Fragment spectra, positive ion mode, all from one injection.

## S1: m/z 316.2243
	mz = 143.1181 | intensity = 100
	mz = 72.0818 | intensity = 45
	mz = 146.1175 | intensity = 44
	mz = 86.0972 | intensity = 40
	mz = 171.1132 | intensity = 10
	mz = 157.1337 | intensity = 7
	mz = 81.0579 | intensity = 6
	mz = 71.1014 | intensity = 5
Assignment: C15H30N3O4+; most likely C15H29N3O4 as [M+H]+. No structure assigned. Elutes at 15.8 min.
Fragment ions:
- 171.1132 = C8H15N2O2+ (loss of C7H15NO2)
- 157.1337 = C8H17N2O+ (loss of C7H13NO3)
- 146.1175 = C7H16NO2+ (loss of C8H14N2O2)
- 143.1181 = C7H15N2O+ (loss of C8H15NO3)
- 86.0972 = C5H12N+
- 72.0818 = C4H10N+

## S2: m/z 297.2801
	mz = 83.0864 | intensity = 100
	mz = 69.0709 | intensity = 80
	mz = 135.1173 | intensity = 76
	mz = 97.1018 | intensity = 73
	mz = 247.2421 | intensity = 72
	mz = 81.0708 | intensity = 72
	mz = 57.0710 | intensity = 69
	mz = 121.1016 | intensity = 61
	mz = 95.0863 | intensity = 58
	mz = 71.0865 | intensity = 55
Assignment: Composition C19H37O2+; not identified further. Likely class: Fatty Acyls. Elutes at 15.9 min.
Fragment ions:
- 135.1173 = C10H15+ (loss of C9H22O2)
- 121.1016 = C9H13+ (loss of C10H24O2)
- 97.1018 = C7H13+
- 95.0863 = C7H11+
- 83.0864 = C6H11+
- 81.0708 = C6H9+
- 71.0865 = C5H11+
- 69.0709 = C5H9+
- 57.0710 = C4H9+

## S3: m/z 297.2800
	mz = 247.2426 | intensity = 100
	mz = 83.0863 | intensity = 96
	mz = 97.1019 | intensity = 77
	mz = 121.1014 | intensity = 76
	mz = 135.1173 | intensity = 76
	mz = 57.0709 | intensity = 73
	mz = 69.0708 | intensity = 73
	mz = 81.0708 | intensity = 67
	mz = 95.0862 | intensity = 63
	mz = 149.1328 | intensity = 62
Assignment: Composition C19H37O2+; not identified further. Likely class: Fatty Acyls. Elutes at 15.9 min.
Fragment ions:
- 247.2426 = C18H31+ (loss of CH6O2)
- 149.1328 = C11H17+ (loss of C8H20O2)
- 135.1173 = C10H15+ (loss of C9H22O2)
- 121.1014 = C9H13+ (loss of C10H24O2)
- 97.1019 = C7H13+
- 95.0862 = C7H11+
- 83.0863 = C6H11+
- 81.0708 = C6H9+
- 69.0708 = C5H9+
- 57.0709 = C4H9+

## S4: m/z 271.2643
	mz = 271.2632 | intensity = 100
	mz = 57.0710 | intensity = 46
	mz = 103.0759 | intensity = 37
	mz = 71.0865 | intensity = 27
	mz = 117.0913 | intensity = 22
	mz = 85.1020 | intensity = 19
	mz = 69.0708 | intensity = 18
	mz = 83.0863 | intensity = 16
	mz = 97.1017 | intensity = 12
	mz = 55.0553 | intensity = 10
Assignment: C17H35O2+; most likely C17H34O2 as [M+H]+. No structure assigned. Likely class: Fatty Acyls. Elutes at 16.0 min.
Chance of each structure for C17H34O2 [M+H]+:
- 0.38 Methyl hexadecanoate, CCCCCCCCCCCCCCCC(=O)OC
- 0.62 other
Fragment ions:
- 271.2632 = C17H35O2+ precursor
- 117.0913 = C6H13O2+ (loss of C11H22)
- 103.0759 = C5H11O2+ (loss of C12H24)
- 97.1017 = C7H13+ (loss of C10H22O2)
- 85.1020 = C6H13+ (loss of C11H22O2)
- 83.0863 = C6H11+ (loss of C11H24O2)
- 71.0865 = C5H11+
- 69.0708 = C5H9+
- 57.0710 = C4H9+
- 55.0553 = C4H7+

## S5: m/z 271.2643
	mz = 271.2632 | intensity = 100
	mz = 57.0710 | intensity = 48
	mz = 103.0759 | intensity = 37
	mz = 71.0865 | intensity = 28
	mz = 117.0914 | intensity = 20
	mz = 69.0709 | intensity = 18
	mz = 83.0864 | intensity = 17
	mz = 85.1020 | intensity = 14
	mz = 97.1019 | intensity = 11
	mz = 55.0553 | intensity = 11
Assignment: C17H35O2+; most likely C17H34O2 as [M+H]+. No structure assigned. Likely class: Fatty Acyls. Elutes at 15.8 min.
Chance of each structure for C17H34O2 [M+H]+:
- 0.38 Methyl hexadecanoate, CCCCCCCCCCCCCCCC(=O)OC
- 0.62 other
Fragment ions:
- 271.2632 = C17H35O2+ precursor
- 117.0914 = C6H13O2+ (loss of C11H22)
- 103.0759 = C5H11O2+ (loss of C12H24)
- 97.1019 = C7H13+ (loss of C10H22O2)
- 85.1020 = C6H13+ (loss of C11H22O2)
- 83.0864 = C6H11+ (loss of C11H24O2)
- 71.0865 = C5H11+
- 69.0709 = C5H9+
- 57.0710 = C4H9+
- 55.0553 = C4H7+

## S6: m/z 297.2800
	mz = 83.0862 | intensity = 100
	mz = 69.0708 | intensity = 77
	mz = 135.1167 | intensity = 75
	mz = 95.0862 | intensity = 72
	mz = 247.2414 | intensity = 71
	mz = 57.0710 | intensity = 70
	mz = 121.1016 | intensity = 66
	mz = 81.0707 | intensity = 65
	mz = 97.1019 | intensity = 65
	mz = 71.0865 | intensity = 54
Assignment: Composition C19H37O2+; not identified further. Likely class: Fatty Acyls. Elutes at 15.9 min.
Fragment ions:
- 135.1167 = C10H15+ (loss of C9H22O2)
- 121.1016 = C9H13+ (loss of C10H24O2)
- 97.1019 = C7H13+
- 95.0862 = C7H11+
- 83.0862 = C6H11+
- 81.0707 = C6H9+
- 71.0865 = C5H11+
- 69.0708 = C5H9+
- 57.0710 = C4H9+

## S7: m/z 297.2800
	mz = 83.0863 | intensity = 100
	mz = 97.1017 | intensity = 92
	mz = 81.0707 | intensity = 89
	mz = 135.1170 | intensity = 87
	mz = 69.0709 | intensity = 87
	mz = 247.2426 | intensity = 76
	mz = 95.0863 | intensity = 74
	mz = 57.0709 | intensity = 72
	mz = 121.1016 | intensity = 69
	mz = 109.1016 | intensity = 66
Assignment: Composition C19H37O2+; not identified further. Likely class: Fatty Acyls. Elutes at 16.0 min.
Fragment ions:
- 247.2426 = C18H31+ (loss of CH6O2)
- 135.1170 = C10H15+ (loss of C9H22O2)
- 121.1016 = C9H13+ (loss of C10H24O2)
- 109.1016 = C8H13+ (loss of C11H24O2)
- 97.1017 = C7H13+
- 95.0863 = C7H11+
- 83.0863 = C6H11+
- 81.0707 = C6H9+
- 69.0709 = C5H9+
- 57.0709 = C4H9+

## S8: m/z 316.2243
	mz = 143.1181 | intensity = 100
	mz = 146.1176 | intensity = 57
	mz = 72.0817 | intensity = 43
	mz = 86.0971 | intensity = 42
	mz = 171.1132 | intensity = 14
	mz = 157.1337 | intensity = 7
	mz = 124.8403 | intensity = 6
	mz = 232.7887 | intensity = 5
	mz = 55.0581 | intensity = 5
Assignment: C15H30N3O4+; most likely C15H29N3O4 as [M+H]+. No structure assigned. Elutes at 15.9 min.
Fragment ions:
- 171.1132 = C8H15N2O2+ (loss of C7H15NO2)
- 157.1337 = C8H17N2O+ (loss of C7H13NO3)
- 146.1176 = C7H16NO2+ (loss of C8H14N2O2)
- 143.1181 = C7H15N2O+ (loss of C8H15NO3)
- 86.0971 = C5H12N+
- 72.0817 = C4H10N+

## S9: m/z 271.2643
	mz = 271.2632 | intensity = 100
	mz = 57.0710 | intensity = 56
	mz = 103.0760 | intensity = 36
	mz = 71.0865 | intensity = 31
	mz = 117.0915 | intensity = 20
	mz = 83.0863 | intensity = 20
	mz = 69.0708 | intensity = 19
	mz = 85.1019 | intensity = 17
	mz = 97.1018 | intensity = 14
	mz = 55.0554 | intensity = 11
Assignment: C17H35O2+; most likely C17H34O2 as [M+H]+. No structure assigned. Likely class: Fatty Acyls. Elutes at 15.9 min.
Chance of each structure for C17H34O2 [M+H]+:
- 0.38 Methyl hexadecanoate, CCCCCCCCCCCCCCCC(=O)OC
- 0.62 other
Fragment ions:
- 271.2632 = C17H35O2+ precursor
- 117.0915 = C6H13O2+ (loss of C11H22)
- 103.0760 = C5H11O2+ (loss of C12H24)
- 97.1018 = C7H13+ (loss of C10H22O2)
- 85.1019 = C6H13+ (loss of C11H22O2)
- 83.0863 = C6H11+ (loss of C11H24O2)
- 71.0865 = C5H11+
- 69.0708 = C5H9+
- 57.0710 = C4H9+
- 55.0554 = C4H7+

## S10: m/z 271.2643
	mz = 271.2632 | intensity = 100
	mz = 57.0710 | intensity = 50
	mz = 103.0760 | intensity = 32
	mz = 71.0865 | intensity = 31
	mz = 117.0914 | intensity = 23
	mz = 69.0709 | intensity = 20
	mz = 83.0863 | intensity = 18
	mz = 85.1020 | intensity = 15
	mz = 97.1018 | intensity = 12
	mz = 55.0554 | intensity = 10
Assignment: C17H35O2+; most likely C17H34O2 as [M+H]+. No structure assigned. Likely class: Fatty Acyls. Elutes at 16.0 min.
Chance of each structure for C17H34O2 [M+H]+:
- 0.38 Methyl hexadecanoate, CCCCCCCCCCCCCCCC(=O)OC
- 0.62 other
Fragment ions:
- 271.2632 = C17H35O2+ precursor
- 117.0914 = C6H13O2+ (loss of C11H22)
- 103.0760 = C5H11O2+ (loss of C12H24)
- 97.1018 = C7H13+ (loss of C10H22O2)
- 85.1020 = C6H13+ (loss of C11H22O2)
- 83.0863 = C6H11+ (loss of C11H24O2)
- 71.0865 = C5H11+
- 69.0709 = C5H9+
- 57.0710 = C4H9+
- 55.0554 = C4H7+

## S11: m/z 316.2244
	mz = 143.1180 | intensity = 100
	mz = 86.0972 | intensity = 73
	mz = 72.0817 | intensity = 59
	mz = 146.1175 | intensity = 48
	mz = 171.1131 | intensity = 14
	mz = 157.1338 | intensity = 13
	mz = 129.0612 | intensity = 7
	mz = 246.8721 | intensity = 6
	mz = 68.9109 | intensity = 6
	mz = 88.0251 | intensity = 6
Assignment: C15H30N3O4+; most likely C15H29N3O4 as [M+H]+. No structure assigned. Elutes at 16.0 min.
Fragment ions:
- 171.1131 = C8H15N2O2+ (loss of C7H15NO2)
- 157.1338 = C8H17N2O+ (loss of C7H13NO3)
- 146.1175 = C7H16NO2+ (loss of C8H14N2O2)
- 143.1180 = C7H15N2O+ (loss of C8H15NO3)
- 86.0972 = C5H12N+
- 72.0817 = C4H10N+

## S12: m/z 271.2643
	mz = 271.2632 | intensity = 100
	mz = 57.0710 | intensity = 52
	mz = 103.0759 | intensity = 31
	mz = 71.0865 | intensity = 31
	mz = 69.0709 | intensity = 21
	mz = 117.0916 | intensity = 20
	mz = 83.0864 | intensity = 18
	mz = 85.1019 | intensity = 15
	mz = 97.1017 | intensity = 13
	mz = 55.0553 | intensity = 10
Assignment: C17H35O2+; most likely C17H34O2 as [M+H]+. No structure assigned. Likely class: Fatty Acyls. Elutes at 15.9 min.
Chance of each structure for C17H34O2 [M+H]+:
- 0.38 Methyl hexadecanoate, CCCCCCCCCCCCCCCC(=O)OC
- 0.62 other
Fragment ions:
- 271.2632 = C17H35O2+ precursor
- 117.0916 = C6H13O2+ (loss of C11H22)
- 103.0759 = C5H11O2+ (loss of C12H24)
- 97.1017 = C7H13+ (loss of C10H22O2)
- 85.1019 = C6H13+ (loss of C11H22O2)
- 83.0864 = C6H11+ (loss of C11H24O2)
- 71.0865 = C5H11+
- 69.0709 = C5H9+
- 57.0710 = C4H9+
- 55.0553 = C4H7+

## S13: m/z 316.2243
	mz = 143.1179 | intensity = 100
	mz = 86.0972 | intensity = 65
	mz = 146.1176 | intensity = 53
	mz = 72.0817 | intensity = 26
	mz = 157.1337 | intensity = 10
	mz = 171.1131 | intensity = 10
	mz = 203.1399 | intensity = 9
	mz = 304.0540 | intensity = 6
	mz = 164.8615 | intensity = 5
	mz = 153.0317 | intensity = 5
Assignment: C15H30N3O4+; most likely C15H29N3O4 as [M+H]+. No structure assigned. Elutes at 16.0 min.
Fragment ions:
- 203.1399 = C9H19N2O3+ (loss of C6H11NO)
- 171.1131 = C8H15N2O2+ (loss of C7H15NO2)
- 157.1337 = C8H17N2O+ (loss of C7H13NO3)
- 146.1176 = C7H16NO2+ (loss of C8H14N2O2)
- 143.1179 = C7H15N2O+ (loss of C8H15NO3)
- 86.0972 = C5H12N+
- 72.0817 = C4H10N+

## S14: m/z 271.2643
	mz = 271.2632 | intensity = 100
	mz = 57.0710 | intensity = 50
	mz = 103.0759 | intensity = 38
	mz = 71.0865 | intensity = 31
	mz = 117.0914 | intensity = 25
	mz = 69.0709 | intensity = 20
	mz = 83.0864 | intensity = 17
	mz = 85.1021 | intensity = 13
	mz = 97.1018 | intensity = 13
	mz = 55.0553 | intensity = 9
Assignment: C17H35O2+; most likely C17H34O2 as [M+H]+. No structure assigned. Likely class: Fatty Acyls. Elutes at 16.0 min.
Chance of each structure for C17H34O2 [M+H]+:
- 0.38 Methyl hexadecanoate, CCCCCCCCCCCCCCCC(=O)OC
- 0.62 other
Fragment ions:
- 271.2632 = C17H35O2+ precursor
- 117.0914 = C6H13O2+ (loss of C11H22)
- 103.0759 = C5H11O2+ (loss of C12H24)
- 97.1018 = C7H13+ (loss of C10H22O2)
- 85.1021 = C6H13+ (loss of C11H22O2)
- 83.0864 = C6H11+ (loss of C11H24O2)
- 71.0865 = C5H11+
- 69.0709 = C5H9+
- 57.0710 = C4H9+
- 55.0553 = C4H7+

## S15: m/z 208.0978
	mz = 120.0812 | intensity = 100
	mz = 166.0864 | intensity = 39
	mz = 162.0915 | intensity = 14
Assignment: Putatively N-acetylphenylalanine (C11H13NO3, [M+H]+): CC(=O)NC(Cc1ccccc1)C(=O)O. Compound class: Organic acids and derivatives / Carboxylic acids and derivatives. Elutes at 15.8 min.
Fragment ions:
- 166.0864 = C9H12NO2+ (loss of C2H2O)
- 162.0915 = C10H12NO+ (loss of CH2O2)
- 120.0812 = C8H10N+ phenylalanine immonium

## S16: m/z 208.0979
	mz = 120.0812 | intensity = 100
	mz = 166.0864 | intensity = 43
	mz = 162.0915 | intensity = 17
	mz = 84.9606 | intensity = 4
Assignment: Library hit: N-acetylphenylalanine; C11H13NO3; [M+H]+; c1ccc(CC(NC(C)=O)C(=O)O)cc1. Elutes at 16.0 min.
Fragment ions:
- 166.0864 = C9H12NO2+ (loss of C2H2O)
- 162.0915 = C10H12NO+ (loss of CH2O2)
- 120.0812 = C8H10N+ phenylalanine immonium

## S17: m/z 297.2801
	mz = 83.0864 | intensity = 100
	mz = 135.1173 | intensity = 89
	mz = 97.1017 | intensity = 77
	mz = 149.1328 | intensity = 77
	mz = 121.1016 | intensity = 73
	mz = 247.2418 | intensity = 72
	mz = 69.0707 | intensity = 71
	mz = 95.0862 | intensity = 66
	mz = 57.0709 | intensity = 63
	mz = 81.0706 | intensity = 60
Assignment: Composition C19H37O2+; not identified further. Likely class: Fatty Acyls. Elutes at 16.0 min.
Fragment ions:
- 149.1328 = C11H17+ (loss of C8H20O2)
- 135.1173 = C10H15+ (loss of C9H22O2)
- 121.1016 = C9H13+ (loss of C10H24O2)
- 97.1017 = C7H13+
- 95.0862 = C7H11+
- 83.0864 = C6H11+
- 81.0706 = C6H9+
- 69.0707 = C5H9+
- 57.0709 = C4H9+

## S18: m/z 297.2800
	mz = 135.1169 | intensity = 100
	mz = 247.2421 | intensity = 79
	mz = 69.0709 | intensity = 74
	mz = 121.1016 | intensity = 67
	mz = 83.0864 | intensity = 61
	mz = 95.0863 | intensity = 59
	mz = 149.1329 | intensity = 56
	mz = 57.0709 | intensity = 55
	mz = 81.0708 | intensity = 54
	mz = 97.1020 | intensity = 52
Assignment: Composition C19H37O2+; not identified further. Likely class: Fatty Acyls. Elutes at 15.9 min.
Fragment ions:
- 149.1329 = C11H17+ (loss of C8H20O2)
- 135.1169 = C10H15+ (loss of C9H22O2)
- 121.1016 = C9H13+ (loss of C10H24O2)
- 97.1020 = C7H13+
- 95.0863 = C7H11+
- 83.0864 = C6H11+
- 81.0708 = C6H9+
- 69.0709 = C5H9+
- 57.0709 = C4H9+

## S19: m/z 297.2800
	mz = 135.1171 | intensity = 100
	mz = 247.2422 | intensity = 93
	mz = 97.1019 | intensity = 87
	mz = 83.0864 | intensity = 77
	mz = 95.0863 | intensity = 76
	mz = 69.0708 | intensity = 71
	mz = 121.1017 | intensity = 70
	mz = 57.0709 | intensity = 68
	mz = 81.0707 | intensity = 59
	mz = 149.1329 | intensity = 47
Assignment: Composition C19H37O2+; not identified further. Likely class: Fatty Acyls. Elutes at 16.0 min.
Fragment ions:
- 149.1329 = C11H17+ (loss of C8H20O2)
- 135.1171 = C10H15+ (loss of C9H22O2)
- 121.1017 = C9H13+ (loss of C10H24O2)
- 97.1019 = C7H13+
- 95.0863 = C7H11+
- 83.0864 = C6H11+
- 81.0707 = C6H9+
- 69.0708 = C5H9+
- 57.0709 = C4H9+

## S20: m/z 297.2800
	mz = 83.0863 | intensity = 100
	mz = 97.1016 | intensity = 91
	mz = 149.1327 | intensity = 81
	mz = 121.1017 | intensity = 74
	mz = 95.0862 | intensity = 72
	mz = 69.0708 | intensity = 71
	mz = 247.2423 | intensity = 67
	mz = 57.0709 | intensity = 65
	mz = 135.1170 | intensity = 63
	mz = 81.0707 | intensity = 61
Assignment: Composition C19H37O2+; not identified further. Elutes at 16.0 min.
Fragment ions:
- 149.1327 = C11H17+ (loss of C8H20O2)
- 135.1170 = C10H15+ (loss of C9H22O2)
- 121.1017 = C9H13+ (loss of C10H24O2)
- 97.1016 = C7H13+
- 95.0862 = C7H11+
- 83.0863 = C6H11+
- 81.0707 = C6H9+
- 69.0708 = C5H9+
- 57.0709 = C4H9+

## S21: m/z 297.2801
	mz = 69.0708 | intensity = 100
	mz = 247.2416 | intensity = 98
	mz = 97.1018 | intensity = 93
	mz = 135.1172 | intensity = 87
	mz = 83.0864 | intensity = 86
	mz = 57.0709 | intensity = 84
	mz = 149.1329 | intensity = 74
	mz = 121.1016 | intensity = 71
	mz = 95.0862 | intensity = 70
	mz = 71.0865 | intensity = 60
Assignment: Composition C19H37O2+; not identified further. Likely class: Fatty Acyls. Elutes at 15.8 min.
Fragment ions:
- 149.1329 = C11H17+ (loss of C8H20O2)
- 135.1172 = C10H15+ (loss of C9H22O2)
- 121.1016 = C9H13+ (loss of C10H24O2)
- 97.1018 = C7H13+
- 95.0862 = C7H11+
- 83.0864 = C6H11+
- 71.0865 = C5H11+
- 69.0708 = C5H9+
- 57.0709 = C4H9+

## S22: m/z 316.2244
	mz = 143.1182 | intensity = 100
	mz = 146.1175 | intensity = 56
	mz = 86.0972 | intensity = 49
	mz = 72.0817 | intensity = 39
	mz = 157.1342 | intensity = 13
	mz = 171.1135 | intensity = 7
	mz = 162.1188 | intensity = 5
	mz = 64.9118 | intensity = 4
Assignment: C15H30N3O4+; most likely C15H29N3O4 as [M+H]+. No structure assigned. Elutes at 15.9 min.
Fragment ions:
- 171.1135 = C8H15N2O2+ (loss of C7H15NO2)
- 157.1342 = C8H17N2O+ (loss of C7H13NO3)
- 146.1175 = C7H16NO2+ (loss of C8H14N2O2)
- 143.1182 = C7H15N2O+ (loss of C8H15NO3)
- 86.0972 = C5H12N+
- 72.0817 = C4H10N+

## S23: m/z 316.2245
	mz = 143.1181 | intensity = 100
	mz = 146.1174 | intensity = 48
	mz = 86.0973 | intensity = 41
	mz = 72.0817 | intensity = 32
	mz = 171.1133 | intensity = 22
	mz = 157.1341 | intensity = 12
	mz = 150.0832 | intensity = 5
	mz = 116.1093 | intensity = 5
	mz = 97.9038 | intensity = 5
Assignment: C15H30N3O4+; most likely C15H29N3O4 as [M+H]+. No structure assigned. Elutes at 15.9 min.
Fragment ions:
- 171.1133 = C8H15N2O2+ (loss of C7H15NO2)
- 157.1341 = C8H17N2O+ (loss of C7H13NO3)
- 143.1181 = C7H15N2O+ (loss of C8H15NO3)
- 86.0973 = C5H12N+
- 72.0817 = C4H10N+

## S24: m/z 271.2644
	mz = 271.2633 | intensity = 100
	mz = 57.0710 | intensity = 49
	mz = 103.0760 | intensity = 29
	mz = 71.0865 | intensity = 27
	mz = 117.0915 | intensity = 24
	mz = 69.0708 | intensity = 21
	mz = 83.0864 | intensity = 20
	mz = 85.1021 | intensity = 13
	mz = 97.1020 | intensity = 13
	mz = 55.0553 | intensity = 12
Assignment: C17H35O2+; most likely C17H34O2 as [M+H]+. No structure assigned. Likely class: Fatty Acyls. Elutes at 15.9 min.
Chance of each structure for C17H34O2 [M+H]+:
- 0.38 Methyl hexadecanoate, CCCCCCCCCCCCCCCC(=O)OC
- 0.62 other
Fragment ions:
- 271.2633 = C17H35O2+ precursor
- 117.0915 = C6H13O2+ (loss of C11H22)
- 103.0760 = C5H11O2+ (loss of C12H24)
- 97.1020 = C7H13+ (loss of C10H22O2)
- 85.1021 = C6H13+ (loss of C11H22O2)
- 83.0864 = C6H11+ (loss of C11H24O2)
- 71.0865 = C5H11+
- 69.0708 = C5H9+
- 57.0710 = C4H9+
- 55.0553 = C4H7+

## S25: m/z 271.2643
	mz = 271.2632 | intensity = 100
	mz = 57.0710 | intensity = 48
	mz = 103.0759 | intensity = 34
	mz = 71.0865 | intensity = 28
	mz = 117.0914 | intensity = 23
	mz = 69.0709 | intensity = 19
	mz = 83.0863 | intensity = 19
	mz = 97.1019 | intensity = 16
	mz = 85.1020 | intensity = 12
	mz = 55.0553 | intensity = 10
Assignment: C17H35O2+; most likely C17H34O2 as [M+H]+. No structure assigned. Likely class: Fatty Acyls. Elutes at 15.8 min.
Chance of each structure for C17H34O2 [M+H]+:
- 0.38 Methyl hexadecanoate, CCCCCCCCCCCCCCCC(=O)OC
- 0.62 other
Fragment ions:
- 271.2632 = C17H35O2+ precursor
- 117.0914 = C6H13O2+ (loss of C11H22)
- 103.0759 = C5H11O2+ (loss of C12H24)
- 97.1019 = C7H13+ (loss of C10H22O2)
- 85.1020 = C6H13+ (loss of C11H22O2)
- 83.0863 = C6H11+ (loss of C11H24O2)
- 71.0865 = C5H11+
- 69.0709 = C5H9+
- 57.0710 = C4H9+
- 55.0553 = C4H7+

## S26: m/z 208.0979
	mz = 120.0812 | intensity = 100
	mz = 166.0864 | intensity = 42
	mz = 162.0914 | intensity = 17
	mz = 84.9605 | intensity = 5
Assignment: [M+H]+, C11H13NO3, CC(=O)NC(Cc1ccccc1)C(=O)O, N-acetylphenylalanine [level 2]. (Carboxylic acids and derivatives). Elutes at 16.0 min.
Fragment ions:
- 166.0864 = C9H12NO2+ (loss of C2H2O)
- 162.0914 = C10H12NO+ (loss of CH2O2)
- 120.0812 = C8H10N+ phenylalanine immonium

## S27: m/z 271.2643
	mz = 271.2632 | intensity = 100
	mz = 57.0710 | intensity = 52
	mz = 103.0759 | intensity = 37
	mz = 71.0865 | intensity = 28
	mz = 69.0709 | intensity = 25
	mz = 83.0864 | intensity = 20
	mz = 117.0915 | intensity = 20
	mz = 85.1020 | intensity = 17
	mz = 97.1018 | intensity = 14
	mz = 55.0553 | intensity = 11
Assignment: C17H35O2+; most likely C17H34O2 as [M+H]+. No structure assigned. Elutes at 15.8 min.
Chance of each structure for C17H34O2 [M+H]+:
- 0.38 Methyl hexadecanoate, CCCCCCCCCCCCCCCC(=O)OC
- 0.62 other
Fragment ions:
- 271.2632 = C17H35O2+ precursor
- 117.0915 = C6H13O2+ (loss of C11H22)
- 103.0759 = C5H11O2+ (loss of C12H24)
- 97.1018 = C7H13+ (loss of C10H22O2)
- 85.1020 = C6H13+ (loss of C11H22O2)
- 83.0864 = C6H11+ (loss of C11H24O2)
- 71.0865 = C5H11+
- 69.0709 = C5H9+
- 57.0710 = C4H9+
- 55.0553 = C4H7+

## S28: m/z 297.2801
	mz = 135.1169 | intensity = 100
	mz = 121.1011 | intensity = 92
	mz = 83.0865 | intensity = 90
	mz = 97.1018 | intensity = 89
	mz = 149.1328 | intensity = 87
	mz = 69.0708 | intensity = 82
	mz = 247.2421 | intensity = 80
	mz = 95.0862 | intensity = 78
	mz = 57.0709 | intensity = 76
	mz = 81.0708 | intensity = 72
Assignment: Composition C19H37O2+; not identified further. Likely class: Fatty Acyls. Elutes at 15.8 min.
Fragment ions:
- 149.1328 = C11H17+ (loss of C8H20O2)
- 135.1169 = C10H15+ (loss of C9H22O2)
- 121.1011 = C9H13+ (loss of C10H24O2)
- 97.1018 = C7H13+
- 95.0862 = C7H11+
- 83.0865 = C6H11+
- 81.0708 = C6H9+
- 69.0708 = C5H9+
- 57.0709 = C4H9+

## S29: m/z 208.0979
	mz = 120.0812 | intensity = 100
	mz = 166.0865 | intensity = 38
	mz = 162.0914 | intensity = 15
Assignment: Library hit: N-acetylphenylalanine; C11H13NO3; [M+H]+; CC(=O)NC(Cc1ccccc1)C(=O)O. Belongs to Carboxylic acids and derivatives. Elutes at 15.8 min.
Fragment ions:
- 166.0865 = C9H12NO2+ (loss of C2H2O)
- 162.0914 = C10H12NO+ (loss of CH2O2)
- 120.0812 = C8H10N+ phenylalanine immonium

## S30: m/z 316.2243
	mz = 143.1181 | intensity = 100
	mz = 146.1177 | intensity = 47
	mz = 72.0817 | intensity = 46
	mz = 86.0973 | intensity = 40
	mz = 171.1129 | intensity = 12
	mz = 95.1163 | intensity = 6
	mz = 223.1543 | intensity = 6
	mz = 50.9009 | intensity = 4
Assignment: C15H30N3O4+; most likely C15H29N3O4 as [M+H]+. No structure assigned. Elutes at 15.8 min.
Fragment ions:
- 171.1129 = C8H15N2O2+ (loss of C7H15NO2)
- 146.1177 = C7H16NO2+ (loss of C8H14N2O2)
- 143.1181 = C7H15N2O+ (loss of C8H15NO3)
- 86.0973 = C5H12N+
- 72.0817 = C4H10N+

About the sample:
Species: Streptomyces coelicolor
Mass spectrometer: Diones UltiMate 3000
Preparation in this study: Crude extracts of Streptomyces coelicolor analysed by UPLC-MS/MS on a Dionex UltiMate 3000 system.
Title: Streptomyces data August 2019
